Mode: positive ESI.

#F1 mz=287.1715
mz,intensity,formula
112.0870,133,C5H10N3+
113.0595,661,C6H9O2+
116.0705,161,C5H10NO2+
158.0923,345,C6H12N3O2+
175.1188,490,C6H15N4O2+
209.1284,88,C11H17N2O2+
227.0893,76,
228.1235,84,C11H18NO4+
252.1347,98,
287.1716,999,C12H23N4O4+ precursor
Interpretation: Level 3: related to the [M+H]+ ion of a known compound, CCCC=CC(=O)NC(CCCNC(=N)N)C(=O)O, with +O (+15.9949 Da). Likely C12H22N4O4, observed as [M+H]+. Reads as an extra oxygen (hydroxylated or oxidized form). The formula is firmer than the structure. It comes off at 0.5 min.

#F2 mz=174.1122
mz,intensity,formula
76.0435,247,
84.0442,276,C4H6NO+
86.0600,744,C4H8NO+
87.0439,999,C4H7O2+
114.0550,356,C5H8NO2+
115.0748,456,C6H11O2+
145.0882,692,
156.1019,372,C8H14NO2+
156.1378,397,
171.0952,310,
Interpretation: Ion formula C8H16NO3+; adduct and structure open. Estimated probability 0.99. It comes off at 1.0 min.

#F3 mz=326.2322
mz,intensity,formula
76.0395,999,C2H6NO2+
81.0700,729,C6H9+
93.0698,336,C7H9+
95.0855,962,C7H11+
107.0854,267,C8H11+
109.1011,799,C8H13+
121.1011,353,C9H13+
233.1898,394,C16H25O+
251.2004,930,C16H27O2+
280.2269,277,C17H30NO2+
Interpretation: Ion formula C18H32NO4+; adduct and structure open. Class: Carboxylic acids and derivatives. Estimated probability 0.99. It comes off at 3.3 min.

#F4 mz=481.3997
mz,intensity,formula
81.0699,80,C6H9+
84.0808,68,C5H10N+
89.0595,23,
95.0854,30,C7H11+
123.1166,140,C9H15+
137.0596,66,C8H9O2+
140.1432,469,C9H18N+
342.2634,159,C19H36NO4+
463.2291,19,
481.3990,999,C28H53N2O4+ precursor
Interpretation: Likely formula C28H52N2O4 ([M+H]+, ion C28H53N2O4+). Class: Fatty Acyls. Estimated probability 0.98. It comes off at 3.6 min.
Candidates for C28H52N2O4 [M+H]+, with the chance of each: Bis(2,2,6,6-tetramethyl-4-piperidyl)sebacate, CC1(C)CC(OC(=O)CCCCCCCCC(=O)OC2CC(C)(C)NC(C)(C)C2)CC(C)(C)N1: 0.16; CC1(C)CC(OC(=O)C(CCCCCCCC(=O)O)C2CC(C)(C)NC(C)(C)C2)CC(C)(C)N1: 0.04; bis(2,2,4,6-tetramethylpiperidin-4-yl) decanedioate, CC1CC(C)(OC(=O)CCCCCCCCC(=O)OC2(C)CC(C)NC(C)(C)C2)CC(C)(C)N1: 0.03; bis(2,2,6,6-tetramethylpiperidin-3-yl) decanedioate, CC1(C)CCC(OC(=O)CCCCCCCCC(=O)OC2CCC(C)(C)NC2(C)C)C(C)(C)N1: 0.03; something else: 0.74

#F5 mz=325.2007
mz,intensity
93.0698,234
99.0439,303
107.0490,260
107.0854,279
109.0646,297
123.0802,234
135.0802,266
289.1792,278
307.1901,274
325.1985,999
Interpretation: Unknown. It comes off at 3.6 min.

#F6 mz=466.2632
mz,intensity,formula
81.0699,301,C6H9+
97.1011,510,C7H13+
123.0802,446,C8H11O+
125.0958,930,
151.0753,544,C9H11O2+
189.1118,890,C9H17O4+
227.1276,927,C12H19O4+
245.1381,999,C12H21O5+
287.1483,842,C14H23O6+
413.2173,749,C21H33O8+
Interpretation: Ion formula C21H40NO10+; adduct and structure open. Estimated probability 1.00. It comes off at 3.7 min.

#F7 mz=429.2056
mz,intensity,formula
93.0698,337,C7H9+
97.1011,396,C7H13+
107.0854,230,C8H11+
111.0804,257,C7H11O+
121.0644,214,C8H9O+
123.0803,237,C8H11O+
125.0960,420,
139.0752,999,C8H11O2+
167.0700,388,C9H11O3+
429.2055,291,C28H29O4+ precursor
Interpretation: Formula only (level 4): ion C28H29O4+; adduct uncertain. It comes off at 3.8 min.

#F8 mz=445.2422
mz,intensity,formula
83.0855,300,C6H11+
97.1011,759,C7H13+
107.0854,306,C8H11+
109.1011,999,C8H13+
125.0960,908,
155.1065,273,C9H15O2+
173.1172,675,C9H17O3+
189.1120,653,C9H17O4+
227.1276,365,C12H19O4+
445.2412,574,C22H37O9+ precursor
Interpretation: Ion formula probably C22H37O9+. Estimated probability 0.88. It comes off at 4.1 min.

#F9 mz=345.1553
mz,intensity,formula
83.0492,136,C5H7O+
101.0597,81,C5H9O2+
111.0440,291,C6H7O2+
127.0754,82,C7H11O2+
129.0547,77,C6H9O3+
155.0701,999,C8H11O3+
173.0808,687,C8H13O4+
217.1070,243,C10H17O5+
313.1065,75,
345.1571,308,C16H25O8+ precursor
Interpretation: Ion formula C16H25O8+; adduct and structure open. Estimated probability 0.99. It comes off at 4.1 min.

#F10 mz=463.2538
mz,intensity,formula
81.0699,377,C6H9+
97.1011,489,C7H13+
107.0855,445,C8H11+
109.1012,665,C8H13+
125.0958,999,
149.0959,447,C10H13O+
173.1170,544,C9H17O3+
189.1116,682,C9H17O4+
227.1274,973,C12H19O4+
445.2411,557,C22H37O9+
Interpretation: Ion formula probably C22H39O10+. Another ion of the same compound would help confirm this. Estimated probability 0.81. It comes off at 4.1 min.

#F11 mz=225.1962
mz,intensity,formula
81.0699,8,
83.0856,76,C6H11+ (*C1CCCCC1)
95.0854,9,
99.0440,12,
100.1120,449,C6H14N+ (*NC1CCCCC1)
123.0804,8,
133.1012,8,
143.1177,107,C7H15N2O+ (*NC(=O)NC1CCCCC1)
207.1376,10,
225.1960,999,C13H25N2O+ precursor
Interpretation: [M+H]+ of C13H24N2O: Dicyclohexylurea, O=C(NC1CCCCC1)NC1CCCCC1. Estimated probability 0.97. It comes off at 4.5 min.
Candidates for C13H24N2O [M+H]+, with the chance of each: Dicyclohexylurea, O=C(NC1CCCCC1)NC1CCCCC1: 0.97; something else: 0.03

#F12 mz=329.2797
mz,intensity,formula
81.0699,10,
84.0808,999,C5H10N+
95.0854,16,
129.1020,31,C6H13N2O+
130.0861,138,C6H12NO2+
147.1126,57,C6H15N2O2+
266.2474,114,C17H32NO+
329.2794,151,C18H37N2O3+ precursor
Interpretation: Neutral formula C18H36N2O3 ([M+H]+); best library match Lauroyl Lysine, SMILES CCCCCCCCCCCC(=O)NCCCCC(N)C(=O)O. Chain isomers are possible. It comes off at 4.6 min.

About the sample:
Species named by the depositors: Homo sapiens
Instrument: Q Exactive
Run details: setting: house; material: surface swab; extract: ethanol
Dataset: Homechem LCMS data
